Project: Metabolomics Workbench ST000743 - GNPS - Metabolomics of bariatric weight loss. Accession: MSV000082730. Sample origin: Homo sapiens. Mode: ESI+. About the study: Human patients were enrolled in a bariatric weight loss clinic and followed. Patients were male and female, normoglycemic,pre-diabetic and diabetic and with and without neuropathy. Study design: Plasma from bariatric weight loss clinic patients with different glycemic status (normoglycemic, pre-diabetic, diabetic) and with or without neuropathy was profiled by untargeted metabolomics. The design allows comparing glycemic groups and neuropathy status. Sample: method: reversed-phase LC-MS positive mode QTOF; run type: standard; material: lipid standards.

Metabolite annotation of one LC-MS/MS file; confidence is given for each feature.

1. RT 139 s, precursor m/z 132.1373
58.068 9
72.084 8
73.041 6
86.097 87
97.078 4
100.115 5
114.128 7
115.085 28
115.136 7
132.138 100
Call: Ion C7H18NO+, likely [M+H]+ of C7H17NO; structure open. Estimated probability 0.92.
Assigned peaks: m/z 86.097 C5H12N+ loss of C2H6O; m/z 114.128 C7H16N+ loss of H2O; m/z 132.138 C7H18NO+ precursor

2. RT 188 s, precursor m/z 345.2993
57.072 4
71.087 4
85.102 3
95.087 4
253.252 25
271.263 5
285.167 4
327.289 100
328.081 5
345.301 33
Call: Ion formula C20H41O4+; adduct and structure open. Class: Glycerolipids. Estimated probability 1.00.
Assigned peaks: m/z 253.252 C17H33O+ loss of C3H8O3; m/z 271.263 C17H35O2+ loss of C3H6O2; m/z 327.289 C20H39O3+ loss of H2O; m/z 345.301 C20H41O4+ precursor

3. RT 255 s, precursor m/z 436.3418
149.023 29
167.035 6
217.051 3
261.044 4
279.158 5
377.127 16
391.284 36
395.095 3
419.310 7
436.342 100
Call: Ion formula C26H46NO4+; adduct and structure open. Another ion of the same compound would help confirm this. Estimated probability 0.92.
Assigned peaks: m/z 149.023 C8H5O3+; m/z 167.035 C8H7O4+; m/z 279.158 C16H23O4+; m/z 391.284 C24H39O4+ loss of C2H7N; m/z 436.342 C26H46NO4+ precursor

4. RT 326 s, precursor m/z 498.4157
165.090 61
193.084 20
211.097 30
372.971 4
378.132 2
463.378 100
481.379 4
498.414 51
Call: Ion C29H56NO5+, likely [M+NH4]+ of C29H52O5; structure open. Estimated probability 0.98.
Assigned peaks: m/z 165.090 C10H13O2+; m/z 193.084 C11H13O3+; m/z 211.097 C11H15O4+; m/z 463.378 C29H51O4+ loss of H2O + NH3; m/z 498.414 C29H56NO5+ precursor

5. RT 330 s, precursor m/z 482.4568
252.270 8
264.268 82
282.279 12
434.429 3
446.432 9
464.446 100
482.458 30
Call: Lipid: Cer 18:1;O2/12:0 (C30H59NO3, [M+H]+). Double-bond positions are not determined.
Assigned peaks: m/z 252.270 C17H34N+; m/z 264.268 C18H34N+; m/z 282.279 C18H36NO+; m/z 446.432 C30H56NO+ loss of 2 H2O; m/z 464.446 C30H58NO2+ loss of H2O; m/z 482.458 C30H60NO3+ precursor

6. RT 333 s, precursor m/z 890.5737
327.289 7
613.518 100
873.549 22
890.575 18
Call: Ion C46H85NO13P+, likely [M+NH4]+ of C46H81O13P; structure open. Class: Glycerophospholipids. Estimated probability 0.99.
Assigned peaks: m/z 327.289 C20H39O3+; m/z 613.518 C40H69O4+; m/z 873.549 C46H82O13P+ loss of NH3; m/z 890.575 C46H85NO13P+ precursor

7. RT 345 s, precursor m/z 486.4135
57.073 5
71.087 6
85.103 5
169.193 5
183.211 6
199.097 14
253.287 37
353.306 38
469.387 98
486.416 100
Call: Ion C28H56NO5+, likely [M+NH4]+ of C28H52O5; structure open. Estimated probability 0.97.
Assigned peaks: m/z 183.211 C13H27+; m/z 199.097 C10H15O4+; m/z 253.287 C18H37+; m/z 353.306 C22H41O3+; m/z 469.387 C28H53O5+ loss of NH3; m/z 486.416 C28H56NO5+ precursor

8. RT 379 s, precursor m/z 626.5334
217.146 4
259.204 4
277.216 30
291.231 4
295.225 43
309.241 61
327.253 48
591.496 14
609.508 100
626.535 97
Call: C37H72NO6+ fits the precursor and fragments; [M+NH4]+ of C37H68O6. Structure not assigned.
Assigned peaks: m/z 277.216 C18H29O2+; m/z 291.231 C19H31O2+; m/z 295.225 C18H31O3+; m/z 309.241 C19H33O3+; m/z 327.253 C19H35O4+; m/z 591.496 C37H67O5+ loss of H2O + NH3; m/z 609.508 C37H69O6+ loss of NH3; m/z 626.535 C37H72NO6+ precursor

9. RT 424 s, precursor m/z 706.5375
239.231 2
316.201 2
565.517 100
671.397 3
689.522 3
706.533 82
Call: Level 3: PE 33:0 | C38H76NO8P | [M+H]+.
Assigned peaks: m/z 565.517 C36H69O4+; m/z 706.533 C38H77NO8P+ precursor

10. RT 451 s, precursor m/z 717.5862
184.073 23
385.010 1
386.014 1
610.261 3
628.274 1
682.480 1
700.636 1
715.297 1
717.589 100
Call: sphingomyelin; SM 35:1;O2; C40H81N2O6P; [M+H]+. Only the total of carbons and double bonds is known.
Assigned peaks: m/z 184.073 C5H15NO4P+; m/z 717.589 C40H82N2O6P+ precursor

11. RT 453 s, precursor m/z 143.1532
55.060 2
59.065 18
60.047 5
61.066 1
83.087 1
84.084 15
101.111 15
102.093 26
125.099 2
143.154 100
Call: Unassigned.

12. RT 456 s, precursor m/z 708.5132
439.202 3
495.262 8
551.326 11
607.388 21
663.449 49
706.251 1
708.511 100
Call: Unassigned.

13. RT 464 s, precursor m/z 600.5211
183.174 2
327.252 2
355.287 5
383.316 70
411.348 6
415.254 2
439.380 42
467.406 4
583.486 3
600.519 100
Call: [M+NH4]+ of TG 32:0, C35H66O6 (rule-based lipid annotation). Sum composition; the individual chains are not resolved.
Assigned peaks: m/z 355.287 C21H39O4+; m/z 383.316 C23H43O4+; m/z 411.348 C25H47O4+; m/z 439.380 C27H51O4+; m/z 467.406 C29H55O4+; m/z 600.519 C35H70NO6+ precursor

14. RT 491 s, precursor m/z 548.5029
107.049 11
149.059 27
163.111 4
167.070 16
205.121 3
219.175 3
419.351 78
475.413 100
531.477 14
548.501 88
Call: Ion formula C35H66NO3+; adduct and structure open. Class: Fatty Acyls. Estimated probability 1.00.
Assigned peaks: m/z 107.049 C7H7O+; m/z 149.059 C9H9O2+; m/z 167.070 C9H11O3+; m/z 419.351 C27H47O3+; m/z 475.413 C31H55O3+ loss of C4H11N; m/z 531.477 C35H63O3+ loss of NH3; m/z 548.501 C35H66NO3+ precursor

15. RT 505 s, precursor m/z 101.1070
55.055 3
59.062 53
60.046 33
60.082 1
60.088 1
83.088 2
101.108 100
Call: Ion C5H13N2+, likely [M+H]+ of C5H12N2; structure open. Estimated probability 0.99.
Assigned peaks: m/z 55.055 C4H7+ loss of CH6N2; m/z 59.062 C2H7N2+ loss of C3H6; m/z 101.108 C5H13N2+ precursor

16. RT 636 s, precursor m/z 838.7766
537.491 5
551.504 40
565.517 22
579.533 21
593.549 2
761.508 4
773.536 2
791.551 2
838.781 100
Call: Ion C52H104NO6+, likely [M+NH4]+ of C52H100O6; structure open. Class: Glycerolipids. Estimated probability 1.00.
Assigned peaks: m/z 537.491 C34H65O4+; m/z 551.504 C35H67O4+; m/z 565.517 C36H69O4+; m/z 579.533 C37H71O4+; m/z 838.781 C52H104NO6+ precursor

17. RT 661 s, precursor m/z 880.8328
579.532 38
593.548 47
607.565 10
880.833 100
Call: Ion C55H110NO6+, likely [M+NH4]+ of C55H106O6; structure open. Class: Glycerolipids. Estimated probability 1.00.
Assigned peaks: m/z 579.532 C37H71O4+; m/z 593.548 C38H73O4+; m/z 607.565 C39H75O4+; m/z 880.833 C55H110NO6+ precursor
